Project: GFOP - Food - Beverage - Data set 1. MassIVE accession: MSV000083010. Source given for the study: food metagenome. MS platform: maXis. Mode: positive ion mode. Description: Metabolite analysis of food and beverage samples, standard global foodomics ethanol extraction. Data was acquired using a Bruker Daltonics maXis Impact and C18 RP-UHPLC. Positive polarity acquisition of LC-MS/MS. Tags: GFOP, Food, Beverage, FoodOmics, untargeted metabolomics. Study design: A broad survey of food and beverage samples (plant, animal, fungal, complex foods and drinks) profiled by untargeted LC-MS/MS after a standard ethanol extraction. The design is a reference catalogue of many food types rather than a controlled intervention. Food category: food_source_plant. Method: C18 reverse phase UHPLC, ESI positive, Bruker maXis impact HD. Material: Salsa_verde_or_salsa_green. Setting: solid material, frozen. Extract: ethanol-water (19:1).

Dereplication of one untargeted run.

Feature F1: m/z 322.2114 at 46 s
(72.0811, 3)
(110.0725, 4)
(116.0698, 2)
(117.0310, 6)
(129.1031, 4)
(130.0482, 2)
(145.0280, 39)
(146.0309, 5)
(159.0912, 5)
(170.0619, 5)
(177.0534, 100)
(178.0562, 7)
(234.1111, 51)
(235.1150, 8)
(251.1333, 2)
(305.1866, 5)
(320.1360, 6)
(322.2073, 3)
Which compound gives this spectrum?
C17H28N3O3+; most likely C17H27N3O3 as [M+H]+. No structure assigned. (p = 0.96).
Annotated peaks: 145.0280 = C9H5O2+ (C8H23N3O lost); 159.0912 = C10H11N2+ (C7H17NO3 lost); 177.0534 = C10H9O3+ (C7H19N3 lost); 234.1111 = C13H16NO3+ (C4H12N2 lost); 322.2073 = precursor
Candidates for C17H27N3O3 [M+H]+, with the chance of each: COc1cc(C=CC(=O)NCCCNCCCCN)ccc1O (in silico): 18%; COc1cc(C=CC(=O)NCCCCNCCCN)ccc1O: 15%; something else: 67%

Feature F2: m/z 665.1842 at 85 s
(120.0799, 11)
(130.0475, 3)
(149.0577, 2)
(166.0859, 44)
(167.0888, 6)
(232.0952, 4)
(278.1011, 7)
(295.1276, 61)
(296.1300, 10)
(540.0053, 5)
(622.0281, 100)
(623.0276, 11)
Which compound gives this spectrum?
No annotation.

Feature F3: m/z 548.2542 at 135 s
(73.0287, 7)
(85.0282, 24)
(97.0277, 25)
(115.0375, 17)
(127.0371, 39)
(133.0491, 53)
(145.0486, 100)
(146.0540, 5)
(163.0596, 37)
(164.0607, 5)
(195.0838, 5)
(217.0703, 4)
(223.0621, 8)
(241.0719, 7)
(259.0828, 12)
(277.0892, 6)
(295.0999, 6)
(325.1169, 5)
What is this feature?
C21H42NO15+; most likely C21H38O15 as [M+NH4]+. No structure assigned. (p = 0.98).
Annotated peaks: 73.0287 = C3H5O2+; 85.0282 = C4H5O2+; 97.0277 = C5H5O2+; 115.0375 = C5H7O3+; 133.0491 = C5H9O4+; 145.0486 = C6H9O4+; 163.0596 = C6H11O5+; 217.0703 = C9H13O6+; 259.0828 = C14H13NO4+•; 277.0892 = C11H17O8+; 295.0999 = C11H19O9+

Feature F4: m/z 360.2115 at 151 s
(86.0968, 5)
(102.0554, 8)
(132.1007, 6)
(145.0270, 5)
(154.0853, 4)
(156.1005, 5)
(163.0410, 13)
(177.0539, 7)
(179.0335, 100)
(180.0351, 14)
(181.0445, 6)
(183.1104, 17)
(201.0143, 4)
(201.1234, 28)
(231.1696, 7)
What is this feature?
C16H30N3O6+; most likely C16H29N3O6 as [M+H]+. No structure assigned. (p = 0.92).
Annotated peaks: 86.0968 = C5H12N+; 102.0554 = C4H8NO2+; 132.1007 = C6H14NO2+; 145.0270 = C9H5O2+; 154.0853 = C8H12NO2+; 156.1005 = C8H14NO2+; 177.0539 = C10H9O3+ (C6H21N3O3 lost); 179.0335 = C9H7O4+ (C7H23N3O2 lost); 181.0445 = C4H9N2O6+ (C12H21N lost); 201.1234 = C9H17N2O3+ (C7H13NO3 lost); 231.1696 = C11H23N2O3+ (C5H7NO3 lost)

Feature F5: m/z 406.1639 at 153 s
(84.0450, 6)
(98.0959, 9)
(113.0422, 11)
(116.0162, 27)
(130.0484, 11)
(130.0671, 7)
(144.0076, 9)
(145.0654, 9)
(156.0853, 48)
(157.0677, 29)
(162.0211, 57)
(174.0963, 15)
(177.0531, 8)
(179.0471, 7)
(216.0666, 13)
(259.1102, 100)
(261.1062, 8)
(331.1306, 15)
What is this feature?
C16H28N3O7S+; most likely C16H27N3O7S as [M+H]+. No structure assigned. Likely class: Carboxylic acids and derivatives. (p = 0.90).
Annotated peaks: 84.0450 = C4H6NO+; 98.0959 = C6H12N+; 113.0422 = C6H9S+; 116.0162 = C4H6NOS+; 130.0484 = C5H8NO3+; 130.0671 = C6H12NS+; 157.0677 = C8H13OS+; 162.0211 = C5H8NO3S+; 177.0531 = C10H9O3+; 216.0666 = C9H14NO3S+ (C7H14N2O4 lost); 259.1102 = C11H19N2O3S+ (C5H9NO4 lost); 261.1062 = C10H17N2O6+ (C6H11NOS lost); 331.1306 = C14H23N2O5S+ (C2H5NO2 lost)
Candidates for C16H27N3O7S [M+H]+, with the chance of each: CCCC(CC=O)SCC(NC(=O)CCC(N)C(=O)O)C(=O)NCC(=O)O: 37%; something else: 63%

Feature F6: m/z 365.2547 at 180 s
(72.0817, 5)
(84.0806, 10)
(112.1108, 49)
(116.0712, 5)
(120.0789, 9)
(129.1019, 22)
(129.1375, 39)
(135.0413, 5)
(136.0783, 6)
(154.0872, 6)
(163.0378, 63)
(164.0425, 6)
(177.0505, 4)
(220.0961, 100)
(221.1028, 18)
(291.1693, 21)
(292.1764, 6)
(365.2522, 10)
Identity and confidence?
C19H33N4O3+; most likely C19H32N4O3 as [M+H]+. No structure assigned. (p = 0.99).
Annotated peaks: 84.0806 = C5H10N+; 112.1108 = C7H14N+; 129.1019 = C6H13N2O+; 129.1375 = C7H17N2+; 163.0378 = C9H7O3+; 220.0961 = C12H14NO3+ (C7H19N3 lost); 221.1028 = C10H13N4O2+ (C9H20O lost); 291.1693 = C16H23N2O3+ (C3H10N2 lost); 365.2522 = precursor
Candidates for C19H32N4O3 [M+H]+, with the chance of each: COC(=O)c1ccc(C(=O)NCCCNCCCCNCCCN)cc1: 21%; NCCCNCCCCNCCCNC(=O)C=Cc1ccc(O)c(O)c1 (in silico): 15%; something else: 64%

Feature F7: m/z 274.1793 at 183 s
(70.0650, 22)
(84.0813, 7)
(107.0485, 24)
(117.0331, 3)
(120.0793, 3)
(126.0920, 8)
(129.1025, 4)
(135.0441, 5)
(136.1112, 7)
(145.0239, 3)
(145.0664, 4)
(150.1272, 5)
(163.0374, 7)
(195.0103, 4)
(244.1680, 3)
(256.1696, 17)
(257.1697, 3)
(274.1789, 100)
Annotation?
C17H24NO2+; most likely C17H23NO2 as [M+H]+. No structure assigned. (p = 0.72).
Annotated peaks: 70.0650 = C4H8N+; 84.0813 = C5H10N+ (C12H14O2 lost); 107.0485 = C7H7O+ (C10H17NO lost); 117.0331 = C8H5O+ (C9H19NO lost); 120.0793 = C8H10N+ (C9H14O2 lost); 135.0441 = C8H7O2+ (C9H17N lost); 136.1112 = C9H14N+ (C8H10O2 lost); 150.1272 = C10H16N+ (C7H8O2 lost); 244.1680 = C16H22NO+ (CH2O lost); 256.1696 = C17H22NO+ (H2O lost); 274.1789 = precursor

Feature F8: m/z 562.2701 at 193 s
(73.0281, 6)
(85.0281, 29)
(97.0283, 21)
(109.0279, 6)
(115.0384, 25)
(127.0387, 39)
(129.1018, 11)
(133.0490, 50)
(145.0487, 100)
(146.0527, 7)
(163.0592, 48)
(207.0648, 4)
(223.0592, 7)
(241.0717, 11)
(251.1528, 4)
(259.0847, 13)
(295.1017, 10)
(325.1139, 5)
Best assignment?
C22H44NO15+; most likely C22H40O15 as [M+NH4]+. No structure assigned. (p = 0.98).
Annotated peaks: 73.0281 = C3H5O2+; 85.0281 = C4H5O2+; 97.0283 = C5H5O2+; 109.0279 = C6H5O2+; 115.0384 = C5H7O3+; 127.0387 = C6H7O3+; 133.0490 = C5H9O4+; 145.0487 = C6H9O4+; 163.0592 = C6H11O5+; 207.0648 = C11H11O4+; 223.0592 = C11H11O5+; 241.0717 = C14H11NO3+•; 295.1017 = C11H19O9+

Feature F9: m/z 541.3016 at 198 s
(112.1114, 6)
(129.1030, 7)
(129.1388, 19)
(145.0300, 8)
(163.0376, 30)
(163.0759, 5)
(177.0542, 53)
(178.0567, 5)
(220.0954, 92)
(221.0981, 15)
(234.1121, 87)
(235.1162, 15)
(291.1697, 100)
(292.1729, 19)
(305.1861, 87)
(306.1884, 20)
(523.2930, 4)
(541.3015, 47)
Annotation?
C29H41N4O6+; most likely C29H40N4O6 as [M+H]+. No structure assigned. (p = 0.99).
Annotated peaks: 112.1114 = C7H14N+; 129.1388 = C7H17N2+; 163.0376 = C9H7O3+; 177.0542 = C10H9O3+; 220.0954 = C12H14NO3+; 234.1121 = C13H16NO3+; 291.1697 = C16H23N2O3+; 305.1861 = C17H25N2O3+; 541.3015 = precursor
Candidates for C29H40N4O6 [M+H]+, with the chance of each: COc1cc(C=CC(=O)N(CCCNCCCCNCCCN)C(=O)C=Cc2ccc(O)c(O)c2)ccc1O: 16%; COc1cc(C=CC(=O)NCCCNCCCCNCCCNC(=O)C=Cc2ccc(O)c(O)c2)ccc1O (in silico): 13%; something else: 71%

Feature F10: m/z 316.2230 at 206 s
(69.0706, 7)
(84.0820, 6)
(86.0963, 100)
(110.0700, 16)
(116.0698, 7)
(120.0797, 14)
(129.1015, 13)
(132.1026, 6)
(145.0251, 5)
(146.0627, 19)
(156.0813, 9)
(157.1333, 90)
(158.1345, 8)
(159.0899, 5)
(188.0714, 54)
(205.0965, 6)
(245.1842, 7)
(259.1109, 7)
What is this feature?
C15H30N3O4+; most likely C15H29N3O4 as [M+H]+. No structure assigned. (p = 0.94).
Annotated peaks: 86.0963 = C5H12N+; 110.0700 = C5H8N3+; 116.0698 = C5H10NO2+; 120.0797 = C8H10N+ (C7H20N2O4 lost); 129.1015 = C6H13N2O+ (C9H17NO3 lost); 157.1333 = C8H17N2O+ (C7H13NO3 lost); 159.0899 = C10H11N2+ (C5H19NO4 lost); 245.1842 = C12H25N2O3+ (C3H5NO lost)
Candidates for C15H29N3O4 [M+H]+, with the chance of each: Leu-Ala-Leu, CC(C)CC(N)C(=O)NC(C)C(=O)NC(CC(C)C)C(=O)O: 13%; Leu-Ala-Ile, CCC(C)C(NC(=O)C(C)NC(=O)C(N)CC(C)C)C(=O)O: 4%; Ile-Ala-Leu, CCC(C)C(N)C(=O)NC(C)C(=O)NC(CC(C)C)C(=O)O: 4%; Ile-Ala-Ile, CCC(C)C(N)C(=O)NC(C)C(=O)NC(C(=O)O)C(C)CC: 3%; something else: 76%

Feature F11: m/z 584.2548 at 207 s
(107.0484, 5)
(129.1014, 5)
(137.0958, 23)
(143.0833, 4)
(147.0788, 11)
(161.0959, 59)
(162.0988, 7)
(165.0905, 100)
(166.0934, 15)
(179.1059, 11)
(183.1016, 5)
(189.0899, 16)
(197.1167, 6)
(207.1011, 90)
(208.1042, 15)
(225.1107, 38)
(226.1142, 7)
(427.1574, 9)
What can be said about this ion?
C24H42NO15+; most likely C24H38O15 as [M+NH4]+. No structure assigned. (p = 0.98).
Annotated peaks: 107.0484 = C7H7O+; 137.0958 = C9H13O+; 147.0788 = C10H11O+; 161.0959 = C11H13O+; 165.0905 = C10H13O2+; 179.1059 = C11H15O2+; 183.1016 = C10H15O3+; 189.0899 = C12H13O2+; 197.1167 = C11H17O3+; 207.1011 = C12H15O3+; 225.1107 = C12H17O4+

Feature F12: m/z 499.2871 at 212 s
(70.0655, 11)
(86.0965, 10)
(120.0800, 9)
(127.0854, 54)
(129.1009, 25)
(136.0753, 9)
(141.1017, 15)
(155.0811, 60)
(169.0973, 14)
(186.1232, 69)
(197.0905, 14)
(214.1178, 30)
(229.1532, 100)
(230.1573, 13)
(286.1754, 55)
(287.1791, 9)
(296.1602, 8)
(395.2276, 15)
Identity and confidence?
C22H39N6O7+; most likely C22H38N6O7 as [M+H]+. No structure assigned. (p = 0.96).
Annotated peaks: 70.0655 = C4H8N+; 86.0965 = C5H12N+; 120.0800 = C8H10N+; 127.0854 = C6H11N2O+; 129.1009 = C6H13N2O+; 136.0753 = C8H10NO+; 141.1017 = C7H13N2O+; 155.0811 = C7H11N2O2+; 169.0973 = C8H13N2O2+; 186.1232 = C8H16N3O2+; 197.0905 = C9H13N2O3+; 214.1178 = C9H16N3O3+; 229.1532 = C11H21N2O3+; 286.1754 = C13H24N3O4+; 395.2276 = C19H31N4O5+ (C3H8N2O2 lost)
Candidates for C22H38N6O7 [M+H]+, with the chance of each: CC(C)CC(NC(=O)C1CCCN1C(=O)CNC(=O)C(NC(=O)C(N)CC(N)=O)C(C)C)C(=O)O (in silico): 7%; CCC(C)C(NC(=O)C1CCCN1C(=O)CNC(=O)C(NC(=O)C(N)CC(N)=O)C(C)C)C(=O)O (in silico): 7%; something else: 86%
